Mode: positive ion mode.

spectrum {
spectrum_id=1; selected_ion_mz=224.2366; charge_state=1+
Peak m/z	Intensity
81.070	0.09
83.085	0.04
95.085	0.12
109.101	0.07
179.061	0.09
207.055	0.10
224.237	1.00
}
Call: The ion is C15H30N+. (p = 0.99). Retention time: 590 s.
Peak assignments: m/z 224.237 C15H30N+ precursor; m/z 109.101 C8H13+ (C7H17N lost); m/z 95.085 C7H11+ (C8H19N lost); m/z 83.085 C6H11+ (C9H19N lost); m/z 81.070 C6H9+ (C9H21N lost)

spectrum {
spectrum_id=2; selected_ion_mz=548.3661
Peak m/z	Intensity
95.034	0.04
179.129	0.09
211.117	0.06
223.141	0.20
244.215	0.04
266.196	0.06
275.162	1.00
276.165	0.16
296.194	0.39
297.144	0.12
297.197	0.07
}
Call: Unassigned. Retention time: 559 s.

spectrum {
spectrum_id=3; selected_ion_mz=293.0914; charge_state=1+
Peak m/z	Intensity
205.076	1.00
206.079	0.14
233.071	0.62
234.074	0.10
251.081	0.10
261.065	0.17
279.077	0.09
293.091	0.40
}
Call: Likely formula C17H12N2O3 ([M+H]+, ion C17H13N2O3+). (p = 0.98). Retention time: 572 s.
Peak assignments: m/z 293.091 C17H13N2O3+ precursor; m/z 279.077 C16H11N2O3+ (CH2 lost); m/z 261.065 C16H9N2O2+ (CH4O lost); m/z 251.081 C15H11N2O2+ (C2H2O lost); m/z 233.071 C15H9N2O+ (C2H4O2 lost); m/z 205.076 C14H9N2+ (C3H4O3 lost)
Chance of each structure for C17H12N2O3 [M+H]+: Phaitanthrin e, COC(=O)c1c2ccccc2n2c(=O)c3ccccc3[nH]c12: 0.08; COC(=O)c1cc(O)c2nccc3c2c1Nc1ccccc1-3 (in silico): 0.07; COC(=O)c1cccc2c1[nH]c1c(=O)c3ccccc3[nH]c12: 0.06; methyl 1-(furan-3-yl)-9H-pyrido[3,4-b]indole-3-carboxylate, COC(=O)c1cc2c([nH]c3ccccc32)c(-c2ccoc2)n1: 0.04; something else: 0.75

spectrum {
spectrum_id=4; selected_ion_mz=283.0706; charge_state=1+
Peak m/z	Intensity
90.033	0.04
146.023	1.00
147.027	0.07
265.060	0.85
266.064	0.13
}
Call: Likely formula C15H10N2O4 ([M+H]+, ion C15H11N2O4+). Class: Diazanaphthalenes. (p = 1.00). Retention time: 587 s.
Peak assignments: m/z 265.060 C15H9N2O3+ (H2O lost); m/z 90.033 C6H4N+ (C9H7NO4 lost)
Chance of each structure for C15H10N2O4 [M+H]+: 2-(2,4-dioxo-1H-quinazolin-3-yl)benzoic acid, O=C(O)c1ccccc1-n1c(=O)[nH]c2ccccc2c1=O: 0.48; something else: 0.52

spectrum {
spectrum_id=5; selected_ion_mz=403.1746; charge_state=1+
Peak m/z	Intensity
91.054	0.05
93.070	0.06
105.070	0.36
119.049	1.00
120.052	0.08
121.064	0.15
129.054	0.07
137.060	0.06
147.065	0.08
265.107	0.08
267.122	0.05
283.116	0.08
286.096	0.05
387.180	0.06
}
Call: Likely formula C22H26O7 ([M+H]+, ion C22H27O7+). Class: Benzene and substituted derivatives. (p = 0.96). Retention time: 551 s.
Peak assignments: m/z 283.116 C14H19O6+ (C8H8O lost); m/z 267.122 C14H19O5+ (C8H8O2 lost); m/z 265.107 C14H17O5+ (C8H10O2 lost); m/z 147.065 C6H11O4+; m/z 137.060 C8H9O2+; m/z 129.054 C6H9O3+; m/z 121.064 C8H9O+; m/z 119.049 C8H7O+; m/z 105.070 C8H9+; m/z 93.070 C7H9+; m/z 91.054 C7H7+
Chance of each structure for C22H26O7 [M+H]+: Cc1ccc(C2OC3COC(c4ccc(CO)cc4)OC3C(C(O)CO)O2)cc1 (in silico): 0.06; Cc1ccc(C2OCC3OC(c4ccc(CO)cc4)OC(C(O)CO)C3O2)cc1 (in silico): 0.04; Cc1ccc(C(=O)OCC(O)C(O)C(O)C2COC(c3ccc(C)cc3)O2)cc1 (in silico): 0.04; something else: 0.86

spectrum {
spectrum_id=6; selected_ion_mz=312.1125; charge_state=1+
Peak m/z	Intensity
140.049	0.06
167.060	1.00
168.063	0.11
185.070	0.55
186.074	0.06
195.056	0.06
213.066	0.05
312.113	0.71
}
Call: Likely formula C20H13N3O ([M+H]+, ion C20H14N3O+). (p = 0.99). Retention time: 598 s.
Peak assignments: m/z 312.113 C20H14N3O+ precursor; m/z 195.056 C12H7N2O+ (C8H7N lost); m/z 185.070 C11H9N2O+ (C9H5N lost); m/z 167.060 C11H7N2+ (C9H7NO lost); m/z 140.049 C10H6N+ (C10H8N2O lost)
Chance of each structure for C20H13N3O [M+H]+: (1H-Indol-3-yl)(9H-pyrido[3,4-b]indol-1-yl)methanone, O=C(c1c[nH]c2ccccc12)c1nccc2c1[nH]c1ccccc12: 0.50; Marinoquinoline F, O=C(c1c[nH]c2ccccc12)c1nc2ccccc2c2cc[nH]c12: 0.12; something else: 0.38

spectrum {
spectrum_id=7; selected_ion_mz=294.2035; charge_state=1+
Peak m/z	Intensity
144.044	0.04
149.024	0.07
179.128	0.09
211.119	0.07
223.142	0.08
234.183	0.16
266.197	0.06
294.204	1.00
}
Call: Likely formula C15H29NO3 ([M+Na]+, ion C15H29NNaO3+). (p = 0.91). Retention time: 591 s.
Peak assignments: m/z 294.204 C15H29NNaO3+ precursor; m/z 234.183 C13H25NNaO+ (C2H4O2 lost)

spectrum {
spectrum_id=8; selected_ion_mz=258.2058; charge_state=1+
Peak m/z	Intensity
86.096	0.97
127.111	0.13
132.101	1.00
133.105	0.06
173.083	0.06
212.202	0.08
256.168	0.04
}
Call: Likely formula C14H27NO3 ([M+H]+, ion C14H28NO3+). Class: Carboxylic acids and derivatives. (p = 1.00). Retention time: 573 s.
Peak assignments: m/z 212.202 C13H26NO+ (CH2O2 lost); m/z 132.101 C6H14NO2+ (C8H14O lost); m/z 127.111 C8H15O+ (C6H13NO2 lost); m/z 86.096 C5H12N+ (C9H16O3 lost)
Chance of each structure for C14H27NO3 [M+H]+: Leu-C8:0, CCCCCCCC(=O)NC(CC(C)C)C(=O)O: 0.14; 3-methyl-2-(octanoylamino)pentanoic acid, CCCCCCCC(=O)NC(C(=O)O)C(C)CC (in silico): 0.06; something else: 0.80

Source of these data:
Organism or sample type: Burkholderia
Mass spectrometer: impact
Time: 48 h
Strain: Burkholderia cenocepacia K56-2
Medium: LB
Extract: ethyl acetate
Dataset: Burkholderia trimethoprim LB
Tags: Burkholderia, Trimethoprim
Repository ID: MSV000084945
